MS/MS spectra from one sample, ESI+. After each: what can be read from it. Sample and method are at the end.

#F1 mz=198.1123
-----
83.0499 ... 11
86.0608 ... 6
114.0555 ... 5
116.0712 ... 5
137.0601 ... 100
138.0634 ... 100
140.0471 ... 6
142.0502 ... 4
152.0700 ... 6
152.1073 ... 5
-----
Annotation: The ion is C10H16NO3+. Observed at 633 s.
Peak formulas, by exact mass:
  m/z 83.0499 C5H7O+
  m/z 86.0608 C4H8NO+
  m/z 114.0555 C5H8NO2+
  m/z 116.0712 C5H10NO2+
  m/z 137.0601 C8H9O2+
  m/z 152.1073 C9H14NO+

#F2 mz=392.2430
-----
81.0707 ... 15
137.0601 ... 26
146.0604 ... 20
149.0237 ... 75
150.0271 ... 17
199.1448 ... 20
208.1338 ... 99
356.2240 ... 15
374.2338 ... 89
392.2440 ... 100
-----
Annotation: The ion is C22H34NO5+. Observed at 634 s.
Peak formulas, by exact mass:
  m/z 81.0707 C6H9+
  m/z 137.0601 C8H9O2+
  m/z 146.0604 C9H8NO+
  m/z 149.0237 C8H5O3+
  m/z 208.1338 C12H18NO2+
  m/z 356.2240 C22H30NO3+
  m/z 374.2338 C22H32NO4+
  m/z 392.2440 precursor

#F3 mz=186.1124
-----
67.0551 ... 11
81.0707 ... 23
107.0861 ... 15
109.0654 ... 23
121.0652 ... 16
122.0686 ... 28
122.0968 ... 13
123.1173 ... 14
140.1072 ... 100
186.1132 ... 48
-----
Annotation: The ion is C9H16NO3+. Observed at 635 s.
Peak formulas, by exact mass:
  m/z 67.0551 C5H7+
  m/z 81.0707 C6H9+
  m/z 107.0861 C8H11+
  m/z 109.0654 C7H9O+
  m/z 121.0652 C8H9O+
  m/z 122.0968 C8H12N+
  m/z 140.1072 C8H14NO+
  m/z 186.1132 precursor

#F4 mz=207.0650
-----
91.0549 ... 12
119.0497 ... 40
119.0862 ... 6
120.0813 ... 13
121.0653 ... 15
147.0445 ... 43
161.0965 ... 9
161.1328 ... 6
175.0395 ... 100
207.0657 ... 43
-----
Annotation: The ion is best explained as C11H11O4+. Observed at 635 s.
Peak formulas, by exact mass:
  m/z 91.0549 C7H7+
  m/z 119.0497 C8H7O+
  m/z 119.0862 C9H11+
  m/z 121.0653 C8H9O+
  m/z 147.0445 C9H7O2+
  m/z 175.0395 C10H7O3+
  m/z 207.0657 precursor

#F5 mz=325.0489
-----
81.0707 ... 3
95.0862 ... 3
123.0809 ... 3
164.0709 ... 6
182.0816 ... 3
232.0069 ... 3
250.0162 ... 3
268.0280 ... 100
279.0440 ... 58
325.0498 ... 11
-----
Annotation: Best formula C13H12N2O6S as [M+H]+; not identified further. Observed at 638 s.
Peak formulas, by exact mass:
  m/z 164.0709 C9H10NO2+
  m/z 268.0280 C11H10NO5S+
  m/z 279.0440 C12H11N2O4S+
  m/z 325.0498 precursor

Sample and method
Source: Mus musculus
Mass spectrometer: Q-Exactive
Study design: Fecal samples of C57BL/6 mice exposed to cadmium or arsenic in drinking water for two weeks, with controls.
Sample metadata: method: nanoLC Q-Exactive positive DDA; strain: C57BL/6; time: 2 weeks exposure; material: feces; medium: drinking water
Title: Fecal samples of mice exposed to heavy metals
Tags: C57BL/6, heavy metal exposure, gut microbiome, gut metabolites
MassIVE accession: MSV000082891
